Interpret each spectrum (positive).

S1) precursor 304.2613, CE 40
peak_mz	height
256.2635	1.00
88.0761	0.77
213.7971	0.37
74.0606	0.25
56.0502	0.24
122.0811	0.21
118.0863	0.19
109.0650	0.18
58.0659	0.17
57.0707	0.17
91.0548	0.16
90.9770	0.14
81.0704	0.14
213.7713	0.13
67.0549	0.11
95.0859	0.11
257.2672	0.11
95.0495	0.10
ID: Ion formula C18H35NNaO+; adduct and structure open. Another ion of the same compound would help confirm this. Observed at 7.1 min.
Assigned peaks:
m/z 256.2635 C16H34NO+ loss of C2HNa
m/z 109.0650 C7H9O+
m/z 95.0859 C7H11+
m/z 95.0495 C6H7O+
m/z 91.0548 C7H7+
m/z 88.0761 C4H10NO+
m/z 81.0704 C6H9+
m/z 74.0606 C3H8NO+
m/z 67.0549 C5H7+
m/z 58.0659 C3H8N+
m/z 57.0707 C4H9+
m/z 56.0502 C3H6N+

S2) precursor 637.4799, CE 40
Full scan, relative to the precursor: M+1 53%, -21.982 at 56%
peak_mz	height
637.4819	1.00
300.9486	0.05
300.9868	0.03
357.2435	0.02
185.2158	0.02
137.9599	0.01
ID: Unknown. Observed at 7.1 min.

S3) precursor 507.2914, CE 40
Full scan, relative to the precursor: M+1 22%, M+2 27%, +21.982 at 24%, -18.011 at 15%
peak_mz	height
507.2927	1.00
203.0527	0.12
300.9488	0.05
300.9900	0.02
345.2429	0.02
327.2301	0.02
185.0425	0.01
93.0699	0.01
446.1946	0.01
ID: Ion C26H44NaO8+, likely [M+Na]+ of C26H44O8; structure open. Class: Prenol lipids. Observed at 7.1 min.
Assigned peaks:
m/z 507.2927 C26H44NaO8+ precursor
m/z 345.2429 C22H33O3+
m/z 327.2301 C20H32NaO2+
m/z 203.0527 C6H12NaO6+
m/z 185.0425 C6H10NaO5+
m/z 93.0699 C7H9+

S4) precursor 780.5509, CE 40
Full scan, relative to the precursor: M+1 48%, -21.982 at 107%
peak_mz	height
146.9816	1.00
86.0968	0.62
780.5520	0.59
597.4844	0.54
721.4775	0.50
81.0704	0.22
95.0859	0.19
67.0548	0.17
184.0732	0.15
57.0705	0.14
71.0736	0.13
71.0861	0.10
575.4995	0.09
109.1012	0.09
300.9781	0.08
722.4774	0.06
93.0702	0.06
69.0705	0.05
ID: Ion formula C42H80NNaO8P+; adduct and structure open. Observed at 7.1 min.
Assigned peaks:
m/z 780.5520 C42H80NNaO8P+ precursor
m/z 722.4774 C38H70NNaO8P+ loss of C4H10
m/z 721.4775 C39H71NaO8P+ loss of C3H9N
m/z 146.9816 C2H5NaO4P+
m/z 109.1012 C8H13+
m/z 95.0859 C7H11+
m/z 93.0702 C7H9+
m/z 86.0968 C5H12N+
m/z 81.0704 C6H9+
m/z 71.0861 C5H11+
m/z 69.0705 C5H9+
m/z 67.0548 C5H7+
m/z 57.0705 C4H9+

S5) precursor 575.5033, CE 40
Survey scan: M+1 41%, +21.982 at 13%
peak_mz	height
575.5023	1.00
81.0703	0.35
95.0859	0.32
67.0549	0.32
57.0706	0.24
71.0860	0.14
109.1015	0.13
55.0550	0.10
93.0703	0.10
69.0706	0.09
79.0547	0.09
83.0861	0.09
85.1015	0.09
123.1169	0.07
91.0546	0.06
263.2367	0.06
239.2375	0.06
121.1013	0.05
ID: Ion C37H67O4+, likely [M+H-H2O]+ of C37H68O5; structure open. Class: Glycerolipids. Observed at 7.1 min.
Assigned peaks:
m/z 575.5023 C37H67O4+ precursor
m/z 263.2367 C18H31O+
m/z 239.2375 C16H31O+
m/z 123.1169 C9H15+
m/z 121.1013 C9H13+
m/z 109.1015 C8H13+
m/z 95.0859 C7H11+
m/z 93.0703 C7H9+
m/z 91.0546 C7H7+
m/z 85.1015 C6H13+
m/z 83.0861 C6H11+
m/z 81.0703 C6H9+
m/z 79.0547 C6H7+
m/z 71.0860 C5H11+
m/z 69.0706 C5H9+
m/z 67.0549 C5H7+
m/z 57.0706 C4H9+
m/z 55.0550 C4H7+

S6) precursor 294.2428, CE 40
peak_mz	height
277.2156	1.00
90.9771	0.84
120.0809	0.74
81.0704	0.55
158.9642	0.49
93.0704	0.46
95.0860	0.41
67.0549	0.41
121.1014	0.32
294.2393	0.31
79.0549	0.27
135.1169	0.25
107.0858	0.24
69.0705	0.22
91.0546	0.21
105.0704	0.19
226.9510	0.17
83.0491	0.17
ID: Ion formula C18H32NO2+; adduct and structure open. Observed at 7.1 min.
Assigned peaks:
m/z 277.2156 C18H29O2+ loss of NH3
m/z 135.1169 C10H15+
m/z 121.1014 C9H13+
m/z 120.0809 C8H10N+
m/z 107.0858 C8H11+
m/z 105.0704 C8H9+
m/z 95.0860 C7H11+
m/z 93.0704 C7H9+
m/z 91.0546 C7H7+
m/z 83.0491 C5H7O+
m/z 81.0704 C6H9+
m/z 79.0549 C6H7+
m/z 69.0705 C5H9+
m/z 67.0549 C5H7+

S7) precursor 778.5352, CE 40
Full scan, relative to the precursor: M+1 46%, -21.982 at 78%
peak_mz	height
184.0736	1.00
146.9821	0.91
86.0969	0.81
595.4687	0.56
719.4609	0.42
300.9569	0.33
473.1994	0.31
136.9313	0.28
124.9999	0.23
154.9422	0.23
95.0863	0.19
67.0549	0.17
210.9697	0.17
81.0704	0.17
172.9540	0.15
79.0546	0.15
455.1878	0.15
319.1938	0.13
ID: Ion formula C42H78NNaO8P+; adduct and structure open. Observed at 7.2 min.
Assigned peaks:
m/z 719.4609 C39H69NaO8P+ loss of C3H9N
m/z 319.1938 C22H25NO+•
m/z 146.9821 C2H5NaO4P+
m/z 95.0863 C7H11+
m/z 86.0969 C5H12N+
m/z 81.0704 C6H9+
m/z 79.0546 C6H7+
m/z 67.0549 C5H7+

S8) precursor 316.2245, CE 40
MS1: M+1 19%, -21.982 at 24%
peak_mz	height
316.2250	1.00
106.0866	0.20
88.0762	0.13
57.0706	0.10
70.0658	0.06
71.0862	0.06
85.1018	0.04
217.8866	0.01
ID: Ion formula C18H31NNaO2+; adduct and structure open. Another ion of the same compound would help confirm this. Observed at 7.2 min.
Assigned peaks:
m/z 316.2250 C18H31NNaO2+ precursor
m/z 106.0866 C4H12NO2+
m/z 88.0762 C4H10NO+
m/z 85.1018 C6H13+
m/z 71.0862 C5H11+
m/z 70.0658 C4H8N+
m/z 57.0706 C4H9+

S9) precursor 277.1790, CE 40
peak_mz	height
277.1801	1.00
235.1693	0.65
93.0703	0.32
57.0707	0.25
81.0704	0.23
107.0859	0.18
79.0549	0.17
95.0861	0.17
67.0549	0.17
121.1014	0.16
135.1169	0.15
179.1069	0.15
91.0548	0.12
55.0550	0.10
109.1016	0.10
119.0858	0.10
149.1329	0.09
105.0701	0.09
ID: Ion formula C17H25O3+; adduct and structure open. Observed at 7.2 min.
Assigned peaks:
m/z 277.1801 C17H25O3+ precursor
m/z 235.1693 C15H23O2+ loss of C2H2O
m/z 179.1069 C11H15O2+ loss of C6H10O
m/z 149.1329 C11H17+
m/z 135.1169 C10H15+
m/z 121.1014 C9H13+
m/z 119.0858 C9H11+
m/z 109.1016 C8H13+
m/z 107.0859 C8H11+
m/z 105.0701 C8H9+
m/z 95.0861 C7H11+
m/z 93.0703 C7H9+
m/z 91.0548 C7H7+
m/z 81.0704 C6H9+
m/z 79.0549 C6H7+
m/z 67.0549 C5H7+
m/z 57.0707 C4H9+
m/z 55.0550 C4H7+

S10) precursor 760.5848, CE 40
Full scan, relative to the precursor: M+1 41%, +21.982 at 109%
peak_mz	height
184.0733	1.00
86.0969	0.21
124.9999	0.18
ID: Lipid: PC 34:1 (C42H82NO8P, [M+H]+). Sum composition; the individual chains are not resolved. Observed at 7.2 min.
Assigned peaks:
m/z 184.0733 C5H15NO4P+
m/z 124.9999 C2H6O4P+
m/z 86.0969 C5H12N+

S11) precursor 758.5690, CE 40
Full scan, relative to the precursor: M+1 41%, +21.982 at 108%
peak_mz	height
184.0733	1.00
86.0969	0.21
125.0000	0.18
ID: PC 34:2, C42H80NO8P, [M+H]+; phosphatidylcholine by its class-specific fragments. Observed at 7.2 min.
Assigned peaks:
m/z 184.0733 C5H15NO4P+
m/z 125.0000 C2H6O4P+
m/z 86.0969 C5H12N+

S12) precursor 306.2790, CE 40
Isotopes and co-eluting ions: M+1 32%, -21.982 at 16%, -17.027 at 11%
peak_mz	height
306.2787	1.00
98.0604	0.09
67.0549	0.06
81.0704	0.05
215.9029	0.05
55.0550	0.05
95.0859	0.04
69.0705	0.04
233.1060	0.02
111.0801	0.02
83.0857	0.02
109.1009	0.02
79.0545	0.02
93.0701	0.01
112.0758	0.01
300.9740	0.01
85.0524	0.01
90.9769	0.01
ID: Ion formula C20H36NO+; adduct and structure open. Observed at 7.2 min.
Candidates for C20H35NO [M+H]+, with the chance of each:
0.30 2-[(8Z,11Z)-heptadeca-8,11-dienyl]-4,5-dihydro-1,3-oxazole, CCCCCC=CCC=CCCCCCCCC1=NCCO1
0.70 other
Assigned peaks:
m/z 306.2787 C20H36NO+ precursor
m/z 112.0758 C6H10NO+
m/z 111.0801 C7H11O+
m/z 109.1009 C8H13+
m/z 98.0604 C5H8NO+
m/z 95.0859 C7H11+
m/z 93.0701 C7H9+
m/z 83.0857 C6H11+
m/z 81.0704 C6H9+
m/z 79.0545 C6H7+
m/z 69.0705 C5H9+
m/z 67.0549 C5H7+
m/z 55.0550 C4H7+

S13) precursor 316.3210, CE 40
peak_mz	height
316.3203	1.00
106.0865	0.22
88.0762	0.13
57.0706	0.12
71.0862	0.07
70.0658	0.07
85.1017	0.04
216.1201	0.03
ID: Ion formula C19H42NO2+; adduct and structure open. Observed at 7.2 min.
Assigned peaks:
m/z 316.3203 C19H42NO2+ precursor
m/z 85.1017 C6H13+
m/z 71.0862 C5H11+
m/z 57.0706 C4H9+

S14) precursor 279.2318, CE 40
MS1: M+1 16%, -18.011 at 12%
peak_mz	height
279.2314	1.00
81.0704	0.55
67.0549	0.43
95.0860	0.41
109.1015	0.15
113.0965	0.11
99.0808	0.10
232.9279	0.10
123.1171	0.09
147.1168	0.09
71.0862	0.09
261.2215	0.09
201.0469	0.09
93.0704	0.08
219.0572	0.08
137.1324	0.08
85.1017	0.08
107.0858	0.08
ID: Ion formula C18H31O2+; adduct and structure open. Class: Fatty Acyls. May be an in-source fragment. Observed at 7.2 min.
Assigned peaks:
m/z 279.2314 C18H31O2+ precursor
m/z 261.2215 C18H29O+ loss of H2O
m/z 147.1168 C11H15+
m/z 137.1324 C10H17+
m/z 123.1171 C9H15+
m/z 113.0965 C7H13O+
m/z 109.1015 C8H13+
m/z 107.0858 C8H11+
m/z 99.0808 C6H11O+
m/z 95.0860 C7H11+
m/z 93.0704 C7H9+
m/z 85.1017 C6H13+
m/z 81.0704 C6H9+
m/z 71.0862 C5H11+
m/z 67.0549 C5H7+

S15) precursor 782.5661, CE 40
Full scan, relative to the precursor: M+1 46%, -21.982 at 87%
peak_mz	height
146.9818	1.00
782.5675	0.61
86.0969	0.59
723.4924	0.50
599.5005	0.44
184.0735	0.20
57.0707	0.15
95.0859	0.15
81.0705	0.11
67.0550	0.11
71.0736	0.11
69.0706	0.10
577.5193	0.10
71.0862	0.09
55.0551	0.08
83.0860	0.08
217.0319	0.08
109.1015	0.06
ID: Ion formula probably C42H82NNaO8P+. Class: Glycerophospholipids. Observed at 7.2 min.
Assigned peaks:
m/z 782.5675 C42H82NNaO8P+ precursor
m/z 723.4924 C39H73NaO8P+ loss of C3H9N
m/z 599.5005 C37H68NaO4+
m/z 146.9818 C2H5NaO4P+
m/z 109.1015 C8H13+
m/z 95.0859 C7H11+
m/z 86.0969 C5H12N+
m/z 83.0860 C6H11+
m/z 81.0705 C6H9+
m/z 71.0862 C5H11+
m/z 69.0706 C5H9+
m/z 67.0550 C5H7+
m/z 57.0707 C4H9+
m/z 55.0551 C4H7+

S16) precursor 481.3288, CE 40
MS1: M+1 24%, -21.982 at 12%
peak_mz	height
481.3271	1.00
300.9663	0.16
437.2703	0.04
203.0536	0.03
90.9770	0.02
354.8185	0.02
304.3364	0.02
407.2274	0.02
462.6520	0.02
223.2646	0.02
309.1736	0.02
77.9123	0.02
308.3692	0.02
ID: Not annotated. Observed at 7.3 min.

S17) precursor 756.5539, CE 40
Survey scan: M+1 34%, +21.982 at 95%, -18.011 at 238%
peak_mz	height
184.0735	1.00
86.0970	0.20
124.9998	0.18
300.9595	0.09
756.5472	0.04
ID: Lipid PC 34:3 (C42H78NO8P, [M+H]+); chains and positions are not fixed. Observed at 7.3 min.
Assigned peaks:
m/z 756.5472 C42H79NO8P+ precursor
m/z 184.0735 C5H15NO4P+
m/z 124.9998 C2H6O4P+
m/z 86.0970 C5H12N+

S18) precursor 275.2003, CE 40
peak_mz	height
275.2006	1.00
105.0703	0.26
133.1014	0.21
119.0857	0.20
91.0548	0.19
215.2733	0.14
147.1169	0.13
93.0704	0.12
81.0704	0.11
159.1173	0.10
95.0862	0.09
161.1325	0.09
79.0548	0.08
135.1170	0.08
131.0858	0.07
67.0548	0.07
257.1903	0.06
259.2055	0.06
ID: Ion formula C18H27O2+; adduct and structure open. Class: Fatty Acyls. Observed at 7.3 min.
Assigned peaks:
m/z 275.2006 C18H27O2+ precursor
m/z 257.1903 C18H25O+ loss of H2O
m/z 161.1325 C12H17+
m/z 159.1173 C12H15+
m/z 147.1169 C11H15+
m/z 135.1170 C10H15+
m/z 133.1014 C10H13+
m/z 131.0858 C10H11+
m/z 119.0857 C9H11+
m/z 105.0703 C8H9+
m/z 95.0862 C7H11+
m/z 93.0704 C7H9+
m/z 91.0548 C7H7+
m/z 81.0704 C6H9+
m/z 79.0548 C6H7+
m/z 67.0548 C5H7+

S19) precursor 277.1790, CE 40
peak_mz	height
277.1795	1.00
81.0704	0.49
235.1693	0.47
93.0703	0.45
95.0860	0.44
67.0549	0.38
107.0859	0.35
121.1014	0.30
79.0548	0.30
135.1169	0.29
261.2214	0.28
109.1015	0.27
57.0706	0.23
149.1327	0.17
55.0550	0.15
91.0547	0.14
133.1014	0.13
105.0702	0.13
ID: Ion formula C17H25O3+; adduct and structure open. Observed at 7.3 min.
Assigned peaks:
m/z 277.1795 C17H25O3+ precursor
m/z 235.1693 C15H23O2+ loss of C2H2O
m/z 149.1327 C11H17+
m/z 135.1169 C10H15+
m/z 133.1014 C10H13+
m/z 121.1014 C9H13+
m/z 109.1015 C8H13+
m/z 107.0859 C8H11+
m/z 105.0702 C8H9+
m/z 95.0860 C7H11+
m/z 93.0703 C7H9+
m/z 91.0547 C7H7+
m/z 81.0704 C6H9+
m/z 79.0548 C6H7+
m/z 67.0549 C5H7+
m/z 57.0706 C4H9+
m/z 55.0550 C4H7+

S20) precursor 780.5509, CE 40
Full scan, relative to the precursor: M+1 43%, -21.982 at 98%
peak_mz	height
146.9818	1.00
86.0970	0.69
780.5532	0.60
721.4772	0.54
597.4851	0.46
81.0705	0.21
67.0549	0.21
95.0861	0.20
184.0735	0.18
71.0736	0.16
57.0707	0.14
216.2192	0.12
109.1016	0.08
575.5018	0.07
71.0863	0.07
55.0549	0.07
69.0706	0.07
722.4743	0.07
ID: Ion formula C42H80NNaO8P+; adduct and structure open. Class: Glycerophospholipids. Observed at 7.3 min.
Assigned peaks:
m/z 780.5532 C42H80NNaO8P+ precursor
m/z 722.4743 C38H70NNaO8P+ loss of C4H10
m/z 721.4772 C39H71NaO8P+ loss of C3H9N
m/z 575.5018 C35H68NaO4+
m/z 146.9818 C2H5NaO4P+
m/z 109.1016 C8H13+
m/z 95.0861 C7H11+
m/z 86.0970 C5H12N+
m/z 81.0705 C6H9+
m/z 71.0863 C5H11+
m/z 69.0706 C5H9+
m/z 67.0549 C5H7+
m/z 57.0707 C4H9+
m/z 55.0549 C4H7+

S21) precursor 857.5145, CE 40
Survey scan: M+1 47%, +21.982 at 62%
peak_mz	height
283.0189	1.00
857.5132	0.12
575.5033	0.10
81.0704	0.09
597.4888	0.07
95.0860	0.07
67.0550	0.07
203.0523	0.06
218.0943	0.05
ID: Ion C43H79NaO13P+, likely [M+Na]+ of C43H79O13P; structure open. Class: Glycerophospholipids. Observed at 7.3 min.
Assigned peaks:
m/z 857.5132 C43H79NaO13P+ precursor
m/z 283.0189 C6H13NaO9P+
m/z 203.0523 C6H12NaO6+
m/z 95.0860 C7H11+
m/z 81.0704 C6H9+
m/z 67.0550 C5H7+

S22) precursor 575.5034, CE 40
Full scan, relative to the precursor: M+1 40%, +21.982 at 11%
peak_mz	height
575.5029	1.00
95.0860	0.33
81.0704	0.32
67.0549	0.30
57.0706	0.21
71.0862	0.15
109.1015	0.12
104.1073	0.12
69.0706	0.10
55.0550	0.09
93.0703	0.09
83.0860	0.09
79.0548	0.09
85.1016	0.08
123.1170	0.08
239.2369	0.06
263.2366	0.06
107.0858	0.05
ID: Ion C37H67O4+, likely [M+H-H2O]+ of C37H68O5; structure open. Class: Glycerolipids. Observed at 7.3 min.
Assigned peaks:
m/z 575.5029 C37H67O4+ precursor
m/z 263.2366 C18H31O+
m/z 239.2369 C16H31O+
m/z 123.1170 C9H15+
m/z 109.1015 C8H13+
m/z 107.0858 C8H11+
m/z 95.0860 C7H11+
m/z 93.0703 C7H9+
m/z 85.1016 C6H13+
m/z 83.0860 C6H11+
m/z 81.0704 C6H9+
m/z 79.0548 C6H7+
m/z 71.0862 C5H11+
m/z 69.0706 C5H9+
m/z 67.0549 C5H7+
m/z 57.0706 C4H9+
m/z 55.0550 C4H7+

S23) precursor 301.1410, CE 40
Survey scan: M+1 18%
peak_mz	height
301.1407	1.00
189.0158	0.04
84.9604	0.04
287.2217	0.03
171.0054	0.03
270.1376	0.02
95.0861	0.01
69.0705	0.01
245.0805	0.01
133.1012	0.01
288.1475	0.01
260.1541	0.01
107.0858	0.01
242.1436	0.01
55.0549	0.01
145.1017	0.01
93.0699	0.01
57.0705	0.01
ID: Ion formula C16H22NaO4+; adduct and structure open. Observed at 7.3 min.
Candidates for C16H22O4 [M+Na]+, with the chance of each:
0.39 MEHP, CCCCC(CC)COC(=O)c1ccccc1C(=O)O
0.21 Octyl hydrogen phthalate, CCCCCCCCOC(=O)c1ccccc1C(=O)O
0.07 Diisobutyl phthalate, CC(C)COC(=O)c1ccccc1C(=O)OCC(C)C
0.04 Isooctyl hydrogen phthalate, CC(C)CCCCCOC(=O)c1ccccc1C(=O)O
0.29 other
Assigned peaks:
m/z 301.1407 C16H22NaO4+ precursor
m/z 189.0158 C8H6NaO4+
m/z 145.1017 C11H13+
m/z 133.1012 C10H13+
m/z 107.0858 C8H11+
m/z 95.0861 C7H11+
m/z 93.0699 C7H9+
m/z 69.0705 C5H9+
m/z 57.0705 C4H9+
m/z 55.0549 C4H7+

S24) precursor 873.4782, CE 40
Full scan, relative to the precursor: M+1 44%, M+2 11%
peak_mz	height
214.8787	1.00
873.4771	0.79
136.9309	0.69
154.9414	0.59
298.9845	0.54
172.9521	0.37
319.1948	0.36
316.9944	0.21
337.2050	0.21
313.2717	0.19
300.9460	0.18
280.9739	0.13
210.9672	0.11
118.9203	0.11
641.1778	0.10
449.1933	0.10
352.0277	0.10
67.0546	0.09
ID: Unassigned. Observed at 7.3 min.

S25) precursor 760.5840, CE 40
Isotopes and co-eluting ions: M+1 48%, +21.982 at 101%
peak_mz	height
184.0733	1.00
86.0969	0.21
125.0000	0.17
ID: phosphatidylcholine; PC 34:1; C42H82NO8P; [M+H]+. Sum composition; the individual chains are not resolved. Observed at 7.4 min.
Assigned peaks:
m/z 184.0733 C5H15NO4P+
m/z 125.0000 C2H6O4P+
m/z 86.0969 C5H12N+

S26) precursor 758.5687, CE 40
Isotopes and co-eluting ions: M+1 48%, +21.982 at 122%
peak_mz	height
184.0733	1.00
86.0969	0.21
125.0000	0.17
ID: PC 34:2, C42H80NO8P, [M+H]+; phosphatidylcholine by its class-specific fragments. Sum composition; the individual chains are not resolved. Observed at 7.4 min.
Assigned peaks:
m/z 184.0733 C5H15NO4P+
m/z 125.0000 C2H6O4P+
m/z 86.0969 C5H12N+

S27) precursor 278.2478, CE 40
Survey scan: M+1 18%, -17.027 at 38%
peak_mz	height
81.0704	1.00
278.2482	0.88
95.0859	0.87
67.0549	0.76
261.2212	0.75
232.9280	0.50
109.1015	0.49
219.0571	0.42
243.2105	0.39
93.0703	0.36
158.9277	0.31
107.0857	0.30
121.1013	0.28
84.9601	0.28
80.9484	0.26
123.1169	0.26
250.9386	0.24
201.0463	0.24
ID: Ion formula C18H32NO+; adduct and structure open. Observed at 7.4 min.
Assigned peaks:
m/z 278.2482 C18H32NO+ precursor
m/z 261.2212 C18H29O+ loss of NH3
m/z 243.2105 C18H27+ loss of H2O + NH3
m/z 123.1169 C9H15+
m/z 121.1013 C9H13+
m/z 109.1015 C8H13+
m/z 107.0857 C8H11+
m/z 95.0859 C7H11+
m/z 93.0703 C7H9+
m/z 81.0704 C6H9+
m/z 67.0549 C5H7+

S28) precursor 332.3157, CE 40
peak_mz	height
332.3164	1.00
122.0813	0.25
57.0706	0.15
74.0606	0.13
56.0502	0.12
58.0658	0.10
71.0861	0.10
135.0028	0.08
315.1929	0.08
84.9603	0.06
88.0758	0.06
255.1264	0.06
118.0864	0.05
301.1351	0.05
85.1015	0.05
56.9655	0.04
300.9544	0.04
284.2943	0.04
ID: Ion formula C19H42NO3+; adduct and structure open. Class: Organonitrogen compounds. Observed at 7.4 min.
Candidates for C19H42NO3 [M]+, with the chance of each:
0.15 CCCCCCCCCCCCCCC[N+](O)(CCO)CCO (in silico)
0.85 other
Assigned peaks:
m/z 332.3164 C19H42NO3+ precursor
m/z 284.2943 C18H38NO+ loss of CH4O2
m/z 122.0813 C4H12NO3+
m/z 118.0864 C5H12NO2+
m/z 88.0758 C4H10NO+
m/z 85.1015 C6H13+
m/z 74.0606 C3H8NO+
m/z 71.0861 C5H11+
m/z 58.0658 C3H8N+
m/z 57.0706 C4H9+
m/z 56.0502 C3H6N+

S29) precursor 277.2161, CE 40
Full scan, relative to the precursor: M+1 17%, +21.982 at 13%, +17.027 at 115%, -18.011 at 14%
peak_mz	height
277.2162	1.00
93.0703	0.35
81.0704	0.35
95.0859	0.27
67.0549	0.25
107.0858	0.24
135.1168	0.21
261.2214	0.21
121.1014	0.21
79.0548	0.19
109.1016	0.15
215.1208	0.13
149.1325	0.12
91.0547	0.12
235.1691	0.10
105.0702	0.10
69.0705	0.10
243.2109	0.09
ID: Ion formula C18H29O2+; adduct and structure open. Observed at 7.4 min.
Assigned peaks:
m/z 277.2162 C18H29O2+ precursor
m/z 235.1691 C15H23O2+ loss of C3H6
m/z 149.1325 C11H17+
m/z 135.1168 C10H15+
m/z 121.1014 C9H13+
m/z 109.1016 C8H13+
m/z 107.0858 C8H11+
m/z 105.0702 C8H9+
m/z 95.0859 C7H11+
m/z 93.0703 C7H9+
m/z 91.0547 C7H7+
m/z 81.0704 C6H9+
m/z 79.0548 C6H7+
m/z 69.0705 C5H9+
m/z 67.0549 C5H7+

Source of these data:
Source: Triticum aestivum
Acquired on: Thermo Q Exactive HF-X Orbitrap
Material: grain
Extract: 80% methanol
Method: positive polarity, C18
Strain: Zhoumai 22
Sample: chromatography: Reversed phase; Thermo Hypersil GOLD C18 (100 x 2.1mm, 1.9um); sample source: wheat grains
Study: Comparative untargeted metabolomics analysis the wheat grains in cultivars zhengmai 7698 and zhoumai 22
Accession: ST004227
